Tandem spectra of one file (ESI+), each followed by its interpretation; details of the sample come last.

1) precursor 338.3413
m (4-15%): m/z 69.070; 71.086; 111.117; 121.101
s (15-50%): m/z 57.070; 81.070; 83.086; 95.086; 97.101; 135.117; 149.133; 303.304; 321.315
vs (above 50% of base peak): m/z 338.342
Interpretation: Likely formula C22H43NO ([M+H]+, ion C22H44NO+).
Peak assignments: m/z 57.070 C4H9+; m/z 69.070 C5H9+; m/z 71.086 C5H11+; m/z 81.070 C6H9+; m/z 83.086 C6H11+; m/z 95.086 C7H11+; m/z 97.101 C7H13+; m/z 111.117 C8H15+; m/z 121.101 C9H13+; m/z 135.117 C10H15+; m/z 149.133 C11H17+; m/z 303.304 C22H39+ loss of H2O + NH3; m/z 321.315 C22H41O+ loss of NH3; m/z 338.342 precursor

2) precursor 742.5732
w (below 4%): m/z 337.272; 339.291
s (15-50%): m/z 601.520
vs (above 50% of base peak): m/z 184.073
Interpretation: Lipid: PC O-34:3 (C42H80NO7P, [M+H]+). Only the total of carbons and double bonds is known.
Peak assignments: m/z 184.073 C5H15NO4P+; m/z 601.520 C39H69O4+

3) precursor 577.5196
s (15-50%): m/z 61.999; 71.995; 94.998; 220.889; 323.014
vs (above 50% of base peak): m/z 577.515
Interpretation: Not annotated.

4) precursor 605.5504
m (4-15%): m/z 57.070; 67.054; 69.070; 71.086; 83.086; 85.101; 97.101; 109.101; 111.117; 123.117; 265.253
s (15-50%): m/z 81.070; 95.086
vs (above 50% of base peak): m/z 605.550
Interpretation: Likely formula C39H74O5 ([M+H-H2O]+, ion C39H73O4+).
Peak assignments: m/z 57.070 C4H9+; m/z 67.054 C5H7+; m/z 69.070 C5H9+; m/z 71.086 C5H11+; m/z 81.070 C6H9+; m/z 83.086 C6H11+; m/z 85.101 C6H13+; m/z 95.086 C7H11+; m/z 97.101 C7H13+; m/z 109.101 C8H13+; m/z 111.117 C8H15+; m/z 123.117 C9H15+; m/z 265.253 C18H33O+; m/z 605.550 precursor

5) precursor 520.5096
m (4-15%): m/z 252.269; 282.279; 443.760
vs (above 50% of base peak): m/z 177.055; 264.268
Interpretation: Cer 18:1;O2/16:0, C34H67NO3, [M+H-H2O]+; ceramide by its class-specific fragments. Double-bond positions are not determined.
Peak assignments: m/z 252.269 C17H34N+; m/z 264.268 C18H34N+; m/z 282.279 C18H36NO+

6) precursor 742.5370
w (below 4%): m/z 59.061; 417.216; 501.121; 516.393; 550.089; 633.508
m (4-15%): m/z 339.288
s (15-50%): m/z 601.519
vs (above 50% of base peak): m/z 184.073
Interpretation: The ion is C41H77NO8P+. Likely class: Glycerophospholipids.
Peak assignments: m/z 184.073 C5H15NO4P+; m/z 339.288 C21H39O3+; m/z 601.519 C39H69O4+

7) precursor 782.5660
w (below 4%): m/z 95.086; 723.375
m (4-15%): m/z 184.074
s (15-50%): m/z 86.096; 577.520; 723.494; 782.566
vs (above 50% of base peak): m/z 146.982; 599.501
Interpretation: The ion is C42H82NNaO8P+.
Peak assignments: m/z 86.096 C5H12N+; m/z 146.982 C2H5NaO4P+; m/z 577.520 C37H69O4+; m/z 599.501 C37H68NaO4+; m/z 723.494 C39H73NaO8P+ loss of C3H9N; m/z 782.566 precursor

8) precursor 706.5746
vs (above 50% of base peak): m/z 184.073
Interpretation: Level 3: PC O-31:0 | C39H80NO7P | [M+H]+. Sum composition; the individual chains are not resolved.
Peak assignments: m/z 184.073 C5H15NO4P+

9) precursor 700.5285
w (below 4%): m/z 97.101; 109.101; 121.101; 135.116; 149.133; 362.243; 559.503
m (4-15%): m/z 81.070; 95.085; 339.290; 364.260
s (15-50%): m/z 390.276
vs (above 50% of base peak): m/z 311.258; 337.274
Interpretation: Likely formula C39H74NO7P ([M+H]+, ion C39H75NO7P+). Likely class: Glycerophospholipids.
Peak assignments: m/z 81.070 C6H9+; m/z 95.085 C7H11+; m/z 311.258 C19H35O3+; m/z 337.274 C21H37O3+; m/z 339.290 C21H39O3+; m/z 364.260 C22H36O4+•; m/z 390.276 C20H41NO4P+

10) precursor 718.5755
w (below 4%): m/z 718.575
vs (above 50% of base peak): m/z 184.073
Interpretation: [M+H]+ of PC O-32:1, C40H80NO7P.
Peak assignments: m/z 184.073 C5H15NO4P+; m/z 718.575 precursor

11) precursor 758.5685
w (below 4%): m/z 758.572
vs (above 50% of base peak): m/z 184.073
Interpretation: phosphatidylcholine; PC 34:2; C42H80NO8P; [M+H]+.
Peak assignments: m/z 184.073 C5H15NO4P+; m/z 758.572 precursor

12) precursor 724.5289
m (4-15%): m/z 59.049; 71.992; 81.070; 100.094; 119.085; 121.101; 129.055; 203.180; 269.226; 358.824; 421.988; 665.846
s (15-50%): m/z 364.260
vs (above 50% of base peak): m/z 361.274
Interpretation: The ion is C41H75NO7P+.
Peak assignments: m/z 59.049 C3H7O+; m/z 81.070 C6H9+; m/z 119.085 C9H11+; m/z 121.101 C9H13+; m/z 129.055 C6H9O3+; m/z 203.180 C15H23+; m/z 269.226 C20H29+; m/z 361.274 C23H37O3+; m/z 364.260 C18H39NO4P+

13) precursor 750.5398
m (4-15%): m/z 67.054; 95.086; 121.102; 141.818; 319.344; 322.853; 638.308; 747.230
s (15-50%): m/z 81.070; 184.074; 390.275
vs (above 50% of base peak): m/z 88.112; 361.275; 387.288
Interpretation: The ion is C43H77NO7P+.
Peak assignments: m/z 67.054 C5H7+; m/z 81.070 C6H9+; m/z 88.112 C5H14N+; m/z 95.086 C7H11+; m/z 121.102 C9H13+; m/z 184.074 C5H15NO4P+; m/z 361.275 C23H37O3+; m/z 387.288 C25H39O3+; m/z 390.275 C24H38O4+•

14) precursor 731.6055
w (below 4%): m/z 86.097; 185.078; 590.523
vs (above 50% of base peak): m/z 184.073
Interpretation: The ion is C41H84N2O6P+.
Peak assignments: m/z 184.073 C5H15NO4P+

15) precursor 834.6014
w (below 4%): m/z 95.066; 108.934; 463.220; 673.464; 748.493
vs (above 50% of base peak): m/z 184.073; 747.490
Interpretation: phosphatidylcholine; PC 40:6; C48H84NO8P; [M+H]+. Only the total of carbons and double bonds is known.
Peak assignments: m/z 184.073 C5H15NO4P+

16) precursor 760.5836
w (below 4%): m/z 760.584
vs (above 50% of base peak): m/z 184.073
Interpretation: Likely formula C42H82NO8P ([M+H]+, ion C42H83NO8P+).
Peak assignments: m/z 184.073 C5H15NO4P+; m/z 760.584 precursor

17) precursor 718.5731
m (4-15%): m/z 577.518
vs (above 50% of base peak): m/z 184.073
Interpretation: [M+H]+ of PC O-32:1, C40H80NO7P (rule-based lipid annotation). Only the total of carbons and double bonds is known.
Peak assignments: m/z 184.073 C5H15NO4P+; m/z 577.518 C37H69O4+

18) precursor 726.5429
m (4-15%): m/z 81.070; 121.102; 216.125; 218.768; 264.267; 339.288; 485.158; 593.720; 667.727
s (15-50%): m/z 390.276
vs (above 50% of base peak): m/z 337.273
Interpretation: Likely formula C41H76NO7P ([M+H]+, ion C41H77NO7P+).
Peak assignments: m/z 81.070 C6H9+; m/z 121.102 C9H13+; m/z 337.273 C21H37O3+; m/z 339.288 C21H39O3+; m/z 390.276 C20H41NO4P+

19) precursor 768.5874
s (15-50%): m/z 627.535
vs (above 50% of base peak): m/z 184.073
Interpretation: [M+H]+ of PC O-36:4, C44H82NO7P (rule-based lipid annotation).
Peak assignments: m/z 184.073 C5H15NO4P+; m/z 627.535 C41H71O4+

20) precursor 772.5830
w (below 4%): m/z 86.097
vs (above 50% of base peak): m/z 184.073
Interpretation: Likely formula C43H82NO8P ([M+H]+, ion C43H83NO8P+).
Peak assignments: m/z 184.073 C5H15NO4P+

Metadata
Organism or sample type: Homo sapiens
Instrument: Thermo Q Exactive Orbitrap
Material: prostate cancer cells
Extract: butanol-methanol 1:1
Strain: 22Rv1
Genotype: THEM6 knockout 1 (CRISPR)
This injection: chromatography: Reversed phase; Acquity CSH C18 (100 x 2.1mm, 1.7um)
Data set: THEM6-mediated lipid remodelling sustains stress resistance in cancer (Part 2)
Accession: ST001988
